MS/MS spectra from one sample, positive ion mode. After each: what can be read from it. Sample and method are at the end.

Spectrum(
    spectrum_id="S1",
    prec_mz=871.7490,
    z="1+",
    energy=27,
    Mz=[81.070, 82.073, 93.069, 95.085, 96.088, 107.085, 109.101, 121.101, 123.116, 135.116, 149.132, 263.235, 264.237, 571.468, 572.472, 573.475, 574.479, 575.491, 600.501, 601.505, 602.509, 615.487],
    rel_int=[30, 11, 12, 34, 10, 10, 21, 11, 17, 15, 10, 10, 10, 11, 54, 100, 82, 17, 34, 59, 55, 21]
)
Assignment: Composition C54H99N2O6+; not identified further. Another ion of the same compound would help confirm this. Confidence 0.92. tR 14.1 min.
Peak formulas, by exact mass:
  m/z 602.509 C38H68NO4+
  m/z 574.479 C36H64NO4+
  m/z 263.235 C18H31O+
  m/z 149.132 C11H17+
  m/z 135.116 C10H15+
  m/z 123.116 C9H15+
  m/z 121.101 C9H13+
  m/z 109.101 C8H13+
  m/z 107.085 C8H11+
  m/z 95.085 C7H11+
  m/z 93.069 C7H9+
  m/z 81.070 C6H9+

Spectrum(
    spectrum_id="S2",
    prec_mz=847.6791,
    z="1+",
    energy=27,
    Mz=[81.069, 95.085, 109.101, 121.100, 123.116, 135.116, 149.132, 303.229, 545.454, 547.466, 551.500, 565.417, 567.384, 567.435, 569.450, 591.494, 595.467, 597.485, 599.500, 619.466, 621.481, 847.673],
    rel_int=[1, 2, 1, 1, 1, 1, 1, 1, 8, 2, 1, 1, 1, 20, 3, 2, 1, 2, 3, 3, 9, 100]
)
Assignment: Ion formula probably C53H92NaO6+. tR 14.2 min.
Peak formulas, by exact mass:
  m/z 847.673 C53H92NaO6+ (precursor)
  m/z 619.466 C39H64NaO4+
  m/z 149.132 C11H17+
  m/z 135.116 C10H15+
  m/z 123.116 C9H15+
  m/z 121.100 C9H13+
  m/z 109.101 C8H13+
  m/z 95.085 C7H11+
  m/z 81.069 C6H9+

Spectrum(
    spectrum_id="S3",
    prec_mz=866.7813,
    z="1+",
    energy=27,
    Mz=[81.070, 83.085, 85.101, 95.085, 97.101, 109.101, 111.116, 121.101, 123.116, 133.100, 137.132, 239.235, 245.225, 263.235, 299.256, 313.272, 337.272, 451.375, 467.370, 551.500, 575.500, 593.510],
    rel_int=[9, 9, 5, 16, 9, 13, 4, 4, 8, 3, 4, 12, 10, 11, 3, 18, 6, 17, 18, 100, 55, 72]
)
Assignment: Composition C53H104NO7+; not identified further. Class: Glycerolipids. Confidence 0.96. tR 14.3 min.
Peak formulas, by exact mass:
  m/z 593.510 C37H69O5+
  m/z 551.500 C35H67O4+
  m/z 467.370 C28H51O5+
  m/z 451.375 C28H51O4+
  m/z 337.272 C21H37O3+
  m/z 313.272 C19H37O3+
  m/z 263.235 C18H31O+
  m/z 245.225 C18H29+
  m/z 239.235 C16H31O+
  m/z 137.132 C10H17+
  m/z 123.116 C9H15+
  m/z 121.101 C9H13+
  m/z 109.101 C8H13+
  m/z 97.101 C7H13+
  m/z 95.085 C7H11+
  m/z 85.101 C6H13+
  m/z 83.085 C6H11+
  m/z 81.070 C6H9+

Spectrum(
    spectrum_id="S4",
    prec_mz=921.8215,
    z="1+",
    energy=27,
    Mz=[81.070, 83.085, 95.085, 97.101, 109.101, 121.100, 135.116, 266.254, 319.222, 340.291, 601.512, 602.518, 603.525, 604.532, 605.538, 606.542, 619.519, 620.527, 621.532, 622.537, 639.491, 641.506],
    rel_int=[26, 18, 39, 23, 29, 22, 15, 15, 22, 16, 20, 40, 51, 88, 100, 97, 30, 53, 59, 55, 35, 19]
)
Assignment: Composition C56H109N2O7+; not identified further. Another ion of the same compound would help confirm this. Confidence 0.94. tR 14.3 min.
Peak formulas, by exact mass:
  m/z 641.506 C36H69N2O7+
  m/z 639.491 C36H67N2O7+
  m/z 622.537 C38H72NO5+
  m/z 619.519 C34H71N2O7+
  m/z 606.542 C38H72NO4+
  m/z 605.538 C34H73N2O6+
  m/z 604.532 C38H70NO4+
  m/z 603.525 C34H71N2O6+
  m/z 601.512 C34H69N2O6+
  m/z 319.222 C15H31N2O5+
  m/z 135.116 C10H15+
  m/z 121.100 C9H13+
  m/z 109.101 C8H13+
  m/z 97.101 C7H13+
  m/z 95.085 C7H11+
  m/z 83.085 C6H11+
  m/z 81.070 C6H9+

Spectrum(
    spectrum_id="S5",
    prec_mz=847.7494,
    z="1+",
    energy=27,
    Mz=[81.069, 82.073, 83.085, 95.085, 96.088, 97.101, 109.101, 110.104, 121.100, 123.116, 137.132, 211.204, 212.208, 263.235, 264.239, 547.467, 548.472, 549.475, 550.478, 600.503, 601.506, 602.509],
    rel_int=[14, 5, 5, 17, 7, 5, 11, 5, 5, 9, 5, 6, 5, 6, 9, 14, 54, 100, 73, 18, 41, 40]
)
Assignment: Composition C52H99N2O6+; not identified further. Another ion of the same compound would help confirm this. Confidence 0.97. tR 14.3 min.
Peak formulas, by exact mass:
  m/z 602.509 C38H68NO4+
  m/z 550.478 C34H64NO4+
  m/z 263.235 C18H31O+
  m/z 211.204 C14H27O+
  m/z 137.132 C10H17+
  m/z 123.116 C9H15+
  m/z 121.100 C9H13+
  m/z 109.101 C8H13+
  m/z 97.101 C7H13+
  m/z 95.085 C7H11+
  m/z 83.085 C6H11+
  m/z 81.069 C6H9+

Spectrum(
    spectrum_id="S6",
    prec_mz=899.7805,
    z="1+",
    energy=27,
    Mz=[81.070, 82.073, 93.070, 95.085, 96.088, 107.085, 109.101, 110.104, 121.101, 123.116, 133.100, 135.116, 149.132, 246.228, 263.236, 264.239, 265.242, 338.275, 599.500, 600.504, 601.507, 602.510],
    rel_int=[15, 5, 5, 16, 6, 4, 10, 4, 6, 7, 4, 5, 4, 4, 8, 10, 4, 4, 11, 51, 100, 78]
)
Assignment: Composition C56H103N2O6+; not identified further. Another ion of the same compound would help confirm this. Confidence 0.97. tR 14.3 min.
Peak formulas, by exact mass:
  m/z 602.510 C38H68NO4+
  m/z 601.507 C34H69N2O6+
  m/z 263.236 C18H31O+
  m/z 149.132 C11H17+
  m/z 135.116 C10H15+
  m/z 133.100 C10H13+
  m/z 123.116 C9H15+
  m/z 121.101 C9H13+
  m/z 109.101 C8H13+
  m/z 107.085 C8H11+
  m/z 95.085 C7H11+
  m/z 93.070 C7H9+
  m/z 81.070 C6H9+

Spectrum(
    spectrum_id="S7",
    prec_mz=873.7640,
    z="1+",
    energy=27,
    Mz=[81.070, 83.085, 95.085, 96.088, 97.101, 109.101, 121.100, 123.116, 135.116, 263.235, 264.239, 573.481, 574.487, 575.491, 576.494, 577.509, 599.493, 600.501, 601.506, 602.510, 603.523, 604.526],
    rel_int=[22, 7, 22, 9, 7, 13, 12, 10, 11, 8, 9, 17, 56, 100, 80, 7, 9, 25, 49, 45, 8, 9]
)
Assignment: Composition C54H101N2O6+; not identified further. Another ion of the same compound would help confirm this. Confidence 0.97. tR 14.3 min.
Peak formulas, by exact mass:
  m/z 604.526 C38H70NO4+
  m/z 603.523 C34H71N2O6+
  m/z 602.510 C38H68NO4+
  m/z 599.493 C34H67N2O6+
  m/z 577.509 C32H69N2O6+
  m/z 576.494 C36H66NO4+
  m/z 263.235 C18H31O+
  m/z 135.116 C10H15+
  m/z 123.116 C9H15+
  m/z 121.100 C9H13+
  m/z 109.101 C8H13+
  m/z 97.101 C7H13+
  m/z 95.085 C7H11+
  m/z 83.085 C6H11+
  m/z 81.070 C6H9+

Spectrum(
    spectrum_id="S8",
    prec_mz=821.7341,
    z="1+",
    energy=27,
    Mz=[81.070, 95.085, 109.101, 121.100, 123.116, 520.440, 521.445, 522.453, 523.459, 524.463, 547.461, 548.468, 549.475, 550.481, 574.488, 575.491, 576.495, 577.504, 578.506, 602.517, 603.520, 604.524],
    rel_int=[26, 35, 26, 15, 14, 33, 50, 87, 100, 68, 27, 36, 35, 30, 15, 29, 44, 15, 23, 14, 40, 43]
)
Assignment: Composition C50H97N2O6+; not identified further. Another ion of the same compound would help confirm this. Confidence 0.92. tR 14.3 min.
Peak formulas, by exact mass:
  m/z 604.524 C38H70NO4+
  m/z 578.506 C36H68NO4+
  m/z 576.495 C36H66NO4+
  m/z 575.491 C32H67N2O6+
  m/z 550.481 C34H64NO4+
  m/z 548.468 C34H62NO4+
  m/z 547.461 C30H63N2O6+
  m/z 524.463 C32H62NO4+
  m/z 522.453 C32H60NO4+
  m/z 521.445 C28H61N2O6+
  m/z 123.116 C9H15+
  m/z 121.100 C9H13+
  m/z 109.101 C8H13+
  m/z 95.085 C7H11+
  m/z 81.070 C6H9+

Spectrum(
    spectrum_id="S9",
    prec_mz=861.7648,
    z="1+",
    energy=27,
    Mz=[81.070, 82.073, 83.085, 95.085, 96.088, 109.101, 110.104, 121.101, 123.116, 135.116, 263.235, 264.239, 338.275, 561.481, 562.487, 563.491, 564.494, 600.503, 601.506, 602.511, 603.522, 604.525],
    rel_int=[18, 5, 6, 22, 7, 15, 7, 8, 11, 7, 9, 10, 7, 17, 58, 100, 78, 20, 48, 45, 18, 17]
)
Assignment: Composition C53H101N2O6+; not identified further. Another ion of the same compound would help confirm this. Confidence 0.98. tR 14.5 min.
Peak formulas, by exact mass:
  m/z 604.525 C38H70NO4+
  m/z 602.511 C38H68NO4+
  m/z 601.506 C34H69N2O6+
  m/z 564.494 C35H66NO4+
  m/z 263.235 C18H31O+
  m/z 135.116 C10H15+
  m/z 123.116 C9H15+
  m/z 121.101 C9H13+
  m/z 109.101 C8H13+
  m/z 95.085 C7H11+
  m/z 83.085 C6H11+
  m/z 81.070 C6H9+

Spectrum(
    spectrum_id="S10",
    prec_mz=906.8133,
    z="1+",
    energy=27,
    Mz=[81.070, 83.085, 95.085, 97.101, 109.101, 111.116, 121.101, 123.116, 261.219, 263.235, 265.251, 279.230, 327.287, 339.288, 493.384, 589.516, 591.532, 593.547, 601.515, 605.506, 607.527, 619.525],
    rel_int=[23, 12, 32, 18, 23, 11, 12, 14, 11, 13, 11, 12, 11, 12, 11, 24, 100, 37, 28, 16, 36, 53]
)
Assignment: Composition C56H108NO7+; not identified further. Class: Glycerolipids. Confidence 0.97. tR 14.5 min.
Peak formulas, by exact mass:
  m/z 619.525 C39H71O5+
  m/z 607.527 C38H71O5+
  m/z 605.506 C38H69O5+
  m/z 593.547 C38H73O4+
  m/z 591.532 C38H71O4+
  m/z 589.516 C38H69O4+
  m/z 339.288 C21H39O3+
  m/z 327.287 C20H39O3+
  m/z 279.230 C18H31O2+
  m/z 265.251 C18H33O+
  m/z 263.235 C18H31O+
  m/z 261.219 C18H29O+
  m/z 123.116 C9H15+
  m/z 121.101 C9H13+
  m/z 111.116 C8H15+
  m/z 109.101 C8H13+
  m/z 97.101 C7H13+
  m/z 95.085 C7H11+
  m/z 83.085 C6H11+
  m/z 81.070 C6H9+

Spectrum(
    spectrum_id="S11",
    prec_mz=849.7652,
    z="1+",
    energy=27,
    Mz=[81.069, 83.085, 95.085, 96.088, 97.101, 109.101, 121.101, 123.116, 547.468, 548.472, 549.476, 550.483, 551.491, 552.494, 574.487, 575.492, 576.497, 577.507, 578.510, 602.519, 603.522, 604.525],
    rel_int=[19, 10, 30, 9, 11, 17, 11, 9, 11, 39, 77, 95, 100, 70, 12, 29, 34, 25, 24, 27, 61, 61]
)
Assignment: Composition C52H101N2O6+; not identified further. Another ion of the same compound would help confirm this. Confidence 0.98. tR 14.6 min.
Peak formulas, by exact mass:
  m/z 604.525 C38H70NO4+
  m/z 578.510 C36H68NO4+
  m/z 576.497 C36H66NO4+
  m/z 575.492 C32H67N2O6+
  m/z 552.494 C34H66NO4+
  m/z 550.483 C34H64NO4+
  m/z 549.476 C30H65N2O6+
  m/z 123.116 C9H15+
  m/z 121.101 C9H13+
  m/z 109.101 C8H13+
  m/z 97.101 C7H13+
  m/z 95.085 C7H11+
  m/z 83.085 C6H11+
  m/z 81.069 C6H9+

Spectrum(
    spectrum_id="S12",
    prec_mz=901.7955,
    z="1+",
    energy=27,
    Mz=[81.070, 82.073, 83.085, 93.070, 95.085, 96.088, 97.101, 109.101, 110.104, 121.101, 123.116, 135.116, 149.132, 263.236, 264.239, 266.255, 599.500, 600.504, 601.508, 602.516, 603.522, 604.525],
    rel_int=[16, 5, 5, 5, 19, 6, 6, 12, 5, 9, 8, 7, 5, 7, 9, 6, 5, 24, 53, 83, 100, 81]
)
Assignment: Composition C56H105N2O6+; not identified further. Another ion of the same compound would help confirm this. Confidence 0.91. tR 14.6 min.
Peak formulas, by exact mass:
  m/z 604.525 C38H70NO4+
  m/z 603.522 C34H71N2O6+
  m/z 602.516 C38H68NO4+
  m/z 601.508 C34H69N2O6+
  m/z 263.236 C18H31O+
  m/z 149.132 C11H17+
  m/z 135.116 C10H15+
  m/z 123.116 C9H15+
  m/z 121.101 C9H13+
  m/z 109.101 C8H13+
  m/z 97.101 C7H13+
  m/z 95.085 C7H11+
  m/z 93.070 C7H9+
  m/z 83.085 C6H11+
  m/z 81.070 C6H9+

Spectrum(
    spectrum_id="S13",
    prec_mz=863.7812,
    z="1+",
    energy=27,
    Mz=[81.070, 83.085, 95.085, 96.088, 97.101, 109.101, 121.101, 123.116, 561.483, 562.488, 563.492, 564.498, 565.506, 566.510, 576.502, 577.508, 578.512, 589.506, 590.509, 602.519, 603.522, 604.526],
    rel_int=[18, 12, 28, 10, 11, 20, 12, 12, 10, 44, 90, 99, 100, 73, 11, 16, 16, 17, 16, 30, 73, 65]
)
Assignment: Composition C53H103N2O6+; not identified further. Another ion of the same compound would help confirm this. Confidence 0.96. tR 14.7 min.
Peak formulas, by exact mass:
  m/z 604.526 C38H70NO4+
  m/z 603.522 C34H71N2O6+
  m/z 590.509 C37H68NO4+
  m/z 578.512 C36H68NO4+
  m/z 577.508 C32H69N2O6+
  m/z 566.510 C35H68NO4+
  m/z 564.498 C35H66NO4+
  m/z 563.492 C31H67N2O6+
  m/z 123.116 C9H15+
  m/z 121.101 C9H13+
  m/z 109.101 C8H13+
  m/z 97.101 C7H13+
  m/z 95.085 C7H11+
  m/z 83.085 C6H11+
  m/z 81.070 C6H9+

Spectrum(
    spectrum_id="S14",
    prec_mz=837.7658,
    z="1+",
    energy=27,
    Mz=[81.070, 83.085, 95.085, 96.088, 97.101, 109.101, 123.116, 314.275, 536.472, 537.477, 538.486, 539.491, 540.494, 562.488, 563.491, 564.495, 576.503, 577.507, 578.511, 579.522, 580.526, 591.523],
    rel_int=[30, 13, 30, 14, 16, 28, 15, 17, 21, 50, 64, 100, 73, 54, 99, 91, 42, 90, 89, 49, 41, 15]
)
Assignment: Composition C51H101N2O6+; not identified further. Another ion of the same compound would help confirm this. Confidence 0.95. tR 14.7 min.
Peak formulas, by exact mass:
  m/z 591.523 C33H71N2O6+
  m/z 580.526 C36H70NO4+
  m/z 578.511 C36H68NO4+
  m/z 577.507 C32H69N2O6+
  m/z 564.495 C35H66NO4+
  m/z 540.494 C33H66NO4+
  m/z 123.116 C9H15+
  m/z 109.101 C8H13+
  m/z 97.101 C7H13+
  m/z 95.085 C7H11+
  m/z 83.085 C6H11+
  m/z 81.070 C6H9+

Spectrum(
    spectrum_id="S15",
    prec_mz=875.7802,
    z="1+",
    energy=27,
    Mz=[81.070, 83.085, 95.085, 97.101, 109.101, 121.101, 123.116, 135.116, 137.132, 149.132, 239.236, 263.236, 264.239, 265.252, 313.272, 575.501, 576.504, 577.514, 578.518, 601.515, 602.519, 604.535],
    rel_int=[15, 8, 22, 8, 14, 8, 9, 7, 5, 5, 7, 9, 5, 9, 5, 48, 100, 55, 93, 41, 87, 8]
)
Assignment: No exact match. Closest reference: TG 50:3 ([M+NH4]+ 846.7545), shifted by +29.0265 (+CH3N). (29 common, 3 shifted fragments) Formula C54H99NO6, [M+NH4]+. The scaffold is a hypothesis. tR 14.8 min.
Peak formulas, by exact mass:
  m/z 313.272 C19H37O3+
  m/z 265.252 C18H33O+
  m/z 263.236 C18H31O+
  m/z 239.236 C16H31O+
  m/z 149.132 C11H17+
  m/z 137.132 C10H17+
  m/z 135.116 C10H15+
  m/z 123.116 C9H15+
  m/z 121.101 C9H13+
  m/z 109.101 C8H13+
  m/z 97.101 C7H13+
  m/z 95.085 C7H11+

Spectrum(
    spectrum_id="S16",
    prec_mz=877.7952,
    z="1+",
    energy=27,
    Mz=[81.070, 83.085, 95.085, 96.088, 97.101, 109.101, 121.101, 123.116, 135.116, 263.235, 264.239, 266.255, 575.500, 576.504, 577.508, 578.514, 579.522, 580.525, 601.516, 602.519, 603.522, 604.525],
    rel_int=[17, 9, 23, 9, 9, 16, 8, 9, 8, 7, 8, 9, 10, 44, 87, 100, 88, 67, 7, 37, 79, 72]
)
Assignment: Composition C54H105N2O6+; not identified further. Another ion of the same compound would help confirm this. Confidence 0.94. tR 14.8 min.
Peak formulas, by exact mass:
  m/z 604.525 C38H70NO4+
  m/z 603.522 C34H71N2O6+
  m/z 601.516 C34H69N2O6+
  m/z 580.525 C36H70NO4+
  m/z 578.514 C36H68NO4+
  m/z 577.508 C32H69N2O6+
  m/z 263.235 C18H31O+
  m/z 135.116 C10H15+
  m/z 123.116 C9H15+
  m/z 121.101 C9H13+
  m/z 109.101 C8H13+
  m/z 97.101 C7H13+
  m/z 95.085 C7H11+
  m/z 83.085 C6H11+
  m/z 81.070 C6H9+

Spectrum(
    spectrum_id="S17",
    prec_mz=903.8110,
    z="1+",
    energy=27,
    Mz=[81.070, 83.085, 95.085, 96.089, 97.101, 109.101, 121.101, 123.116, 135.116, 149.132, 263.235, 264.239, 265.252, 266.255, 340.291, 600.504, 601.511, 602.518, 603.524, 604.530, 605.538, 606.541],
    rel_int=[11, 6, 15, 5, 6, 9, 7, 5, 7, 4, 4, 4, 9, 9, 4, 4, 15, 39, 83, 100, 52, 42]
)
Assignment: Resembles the [M+NH4]+ spectrum of TG 52:3 (m/z 874.7858); the precursor differs by +CH3N. (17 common, 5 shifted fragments) That gives C56H103NO6 ([M+NH4]+). The scaffold is a hypothesis. tR 15.0 min.
Peak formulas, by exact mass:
  m/z 604.530 C38H70NO4+
  m/z 265.252 C18H33O+
  m/z 263.235 C18H31O+
  m/z 149.132 C11H17+
  m/z 135.116 C10H15+
  m/z 123.116 C9H15+
  m/z 121.101 C9H13+
  m/z 109.101 C8H13+
  m/z 97.101 C7H13+
  m/z 95.085 C7H11+
  m/z 83.085 C6H11+
  m/z 81.070 C6H9+

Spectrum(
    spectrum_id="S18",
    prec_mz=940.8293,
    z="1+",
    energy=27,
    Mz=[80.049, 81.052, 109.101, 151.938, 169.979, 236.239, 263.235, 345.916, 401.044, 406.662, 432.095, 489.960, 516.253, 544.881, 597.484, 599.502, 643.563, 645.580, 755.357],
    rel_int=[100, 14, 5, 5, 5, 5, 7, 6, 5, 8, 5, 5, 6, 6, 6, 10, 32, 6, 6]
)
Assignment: Composition C60H110NO6+; not identified further. Class: Glycerolipids. Confidence 0.98. tR 15.2 min.
Peak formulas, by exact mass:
  m/z 645.580 C42H77O4+
  m/z 643.563 C42H75O4+
  m/z 599.502 C39H67O4+
  m/z 597.484 C39H65O4+
  m/z 263.235 C18H31O+
  m/z 109.101 C8H13+

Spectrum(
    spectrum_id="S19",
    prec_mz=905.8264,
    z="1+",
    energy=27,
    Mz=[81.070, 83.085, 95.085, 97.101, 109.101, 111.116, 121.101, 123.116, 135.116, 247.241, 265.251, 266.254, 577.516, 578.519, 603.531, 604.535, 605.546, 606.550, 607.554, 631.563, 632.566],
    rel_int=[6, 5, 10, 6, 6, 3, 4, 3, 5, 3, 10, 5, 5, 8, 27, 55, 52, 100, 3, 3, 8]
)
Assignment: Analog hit: TG 52:2 | [M+NH4]+ | delta +29.0265 | +CH3N. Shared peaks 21, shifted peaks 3. Likely C56H105NO6, observed as [M+NH4]+. The scaffold is a hypothesis. tR 15.3 min.
Peak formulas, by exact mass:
  m/z 265.251 C18H33O+
  m/z 247.241 C18H31+
  m/z 135.116 C10H15+
  m/z 123.116 C9H15+
  m/z 121.101 C9H13+
  m/z 111.116 C8H15+
  m/z 109.101 C8H13+
  m/z 97.101 C7H13+
  m/z 95.085 C7H11+

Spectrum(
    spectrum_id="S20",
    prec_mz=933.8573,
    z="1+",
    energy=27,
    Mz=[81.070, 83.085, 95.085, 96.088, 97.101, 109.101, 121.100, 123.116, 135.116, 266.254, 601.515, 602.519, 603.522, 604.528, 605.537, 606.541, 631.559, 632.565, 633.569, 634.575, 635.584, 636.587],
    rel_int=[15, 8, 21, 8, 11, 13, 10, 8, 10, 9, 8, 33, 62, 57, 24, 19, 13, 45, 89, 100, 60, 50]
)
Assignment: Composition C58H113N2O6+; not identified further. Another ion of the same compound would help confirm this. Confidence 0.98. tR 15.4 min.
Peak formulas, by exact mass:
  m/z 636.587 C40H78NO4+
  m/z 634.575 C40H76NO4+
  m/z 633.569 C36H77N2O6+
  m/z 606.541 C38H72NO4+
  m/z 604.528 C38H70NO4+
  m/z 603.522 C34H71N2O6+
  m/z 601.515 C34H69N2O6+
  m/z 135.116 C10H15+
  m/z 123.116 C9H15+
  m/z 121.100 C9H13+
  m/z 109.101 C8H13+
  m/z 97.101 C7H13+
  m/z 95.085 C7H11+
  m/z 83.085 C6H11+
  m/z 81.070 C6H9+

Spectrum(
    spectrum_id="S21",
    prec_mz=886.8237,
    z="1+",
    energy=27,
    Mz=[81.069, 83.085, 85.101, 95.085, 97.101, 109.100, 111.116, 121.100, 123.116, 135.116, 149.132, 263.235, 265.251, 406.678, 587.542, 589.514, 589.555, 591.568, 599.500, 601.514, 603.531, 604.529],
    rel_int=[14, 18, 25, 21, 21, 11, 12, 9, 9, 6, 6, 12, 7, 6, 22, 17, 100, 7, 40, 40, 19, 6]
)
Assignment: Composition C57H108NO5+; not identified further. Class: Glycerolipids. Confidence 0.98. tR 15.4 min.
Peak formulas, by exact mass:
  m/z 604.529 C38H70NO4+
  m/z 603.531 C39H71O4+
  m/z 601.514 C39H69O4+
  m/z 591.568 C39H75O3+
  m/z 589.555 C39H73O3+
  m/z 589.514 C38H69O4+
  m/z 265.251 C18H33O+
  m/z 263.235 C18H31O+
  m/z 149.132 C11H17+
  m/z 135.116 C10H15+
  m/z 123.116 C9H15+
  m/z 121.100 C9H13+
  m/z 111.116 C8H15+
  m/z 109.100 C8H13+
  m/z 97.101 C7H13+
  m/z 95.085 C7H11+
  m/z 85.101 C6H13+
  m/z 83.085 C6H11+
  m/z 81.069 C6H9+

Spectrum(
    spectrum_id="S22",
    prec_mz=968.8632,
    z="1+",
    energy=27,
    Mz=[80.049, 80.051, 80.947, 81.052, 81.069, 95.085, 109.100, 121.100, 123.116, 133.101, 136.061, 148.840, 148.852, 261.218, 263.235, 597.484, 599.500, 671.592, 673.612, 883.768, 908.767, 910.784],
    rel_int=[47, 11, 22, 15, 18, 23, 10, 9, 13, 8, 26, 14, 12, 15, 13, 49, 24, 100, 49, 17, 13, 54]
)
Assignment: Composition C62H114NO6+; not identified further. Class: Glycerolipids. Confidence 0.97. tR 15.5 min.
Peak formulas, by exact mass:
  m/z 910.784 C58H104NO6+
  m/z 883.768 C57H103O6+
  m/z 673.612 C44H81O4+
  m/z 671.592 C44H79O4+
  m/z 599.500 C39H67O4+
  m/z 597.484 C39H65O4+
  m/z 263.235 C18H31O+
  m/z 261.218 C18H29O+
  m/z 133.101 C10H13+
  m/z 123.116 C9H15+
  m/z 121.100 C9H13+
  m/z 109.100 C8H13+
  m/z 95.085 C7H11+
  m/z 81.069 C6H9+

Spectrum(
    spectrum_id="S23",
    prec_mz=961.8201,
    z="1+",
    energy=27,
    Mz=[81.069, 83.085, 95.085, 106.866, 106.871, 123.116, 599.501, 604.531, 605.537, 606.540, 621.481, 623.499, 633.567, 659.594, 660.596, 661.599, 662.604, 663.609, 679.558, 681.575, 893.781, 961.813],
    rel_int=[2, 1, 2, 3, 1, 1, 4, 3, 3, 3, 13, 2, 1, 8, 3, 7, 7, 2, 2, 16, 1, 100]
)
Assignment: Ion formula probably C61H110NaO6+. tR 15.6 min.
Peak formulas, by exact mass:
  m/z 961.813 C61H110NaO6+ (precursor)
  m/z 893.781 C57H106NaO5+
  m/z 621.481 C39H66NaO4+
  m/z 123.116 C9H15+
  m/z 95.085 C7H11+
  m/z 83.085 C6H11+
  m/z 81.069 C6H9+

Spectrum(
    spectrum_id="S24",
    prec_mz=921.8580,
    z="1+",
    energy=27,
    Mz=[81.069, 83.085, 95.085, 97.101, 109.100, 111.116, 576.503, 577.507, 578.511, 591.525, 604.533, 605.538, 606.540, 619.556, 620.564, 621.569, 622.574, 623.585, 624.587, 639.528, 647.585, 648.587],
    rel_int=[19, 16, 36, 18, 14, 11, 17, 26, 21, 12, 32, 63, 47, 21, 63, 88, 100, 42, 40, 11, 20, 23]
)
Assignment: Composition C57H113N2O6+; not identified further. Another ion of the same compound would help confirm this. Confidence 0.98. tR 15.6 min.
Peak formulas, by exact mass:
  m/z 648.587 C41H78NO4+
  m/z 647.585 C37H79N2O6+
  m/z 639.528 C37H71N2O6+
  m/z 624.587 C39H78NO4+
  m/z 622.574 C39H76NO4+
  m/z 619.556 C35H75N2O6+
  m/z 606.540 C38H72NO4+
  m/z 605.538 C34H73N2O6+
  m/z 591.525 C33H71N2O6+
  m/z 578.511 C36H68NO4+
  m/z 111.116 C8H15+
  m/z 109.100 C8H13+
  m/z 97.101 C7H13+
  m/z 95.085 C7H11+
  m/z 83.085 C6H11+
  m/z 81.069 C6H9+

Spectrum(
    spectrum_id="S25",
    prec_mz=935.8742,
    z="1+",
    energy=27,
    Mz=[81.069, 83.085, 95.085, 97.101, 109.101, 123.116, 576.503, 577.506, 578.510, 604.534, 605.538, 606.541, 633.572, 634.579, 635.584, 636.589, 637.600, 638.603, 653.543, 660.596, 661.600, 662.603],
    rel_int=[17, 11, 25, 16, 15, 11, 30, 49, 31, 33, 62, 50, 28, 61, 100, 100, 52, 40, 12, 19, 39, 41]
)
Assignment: Composition C58H115N2O6+; not identified further. Another ion of the same compound would help confirm this. Confidence 0.98. tR 15.7 min.
Peak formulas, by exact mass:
  m/z 662.603 C42H80NO4+
  m/z 661.600 C38H81N2O6+
  m/z 653.543 C38H73N2O6+
  m/z 638.603 C40H80NO4+
  m/z 636.589 C40H78NO4+
  m/z 633.572 C36H77N2O6+
  m/z 606.541 C38H72NO4+
  m/z 578.510 C36H68NO4+
  m/z 123.116 C9H15+
  m/z 109.101 C8H13+
  m/z 97.101 C7H13+
  m/z 95.085 C7H11+
  m/z 83.085 C6H11+
  m/z 81.069 C6H9+

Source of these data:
Sample origin: Helicoverpa armigera
MS platform: Thermo Fusion Tribrid Orbitrap
Sample metadata: material: whole larvae; treatment: artificial diet with rCanPI-7 protease inhibitor; medium: artificial diet; time: mid response (12-24 h); method: positive mode; chromatography: Reversed phase; ACQUITY UPLC HSS T3 (100 x 2.1mm,1.8um)
Study: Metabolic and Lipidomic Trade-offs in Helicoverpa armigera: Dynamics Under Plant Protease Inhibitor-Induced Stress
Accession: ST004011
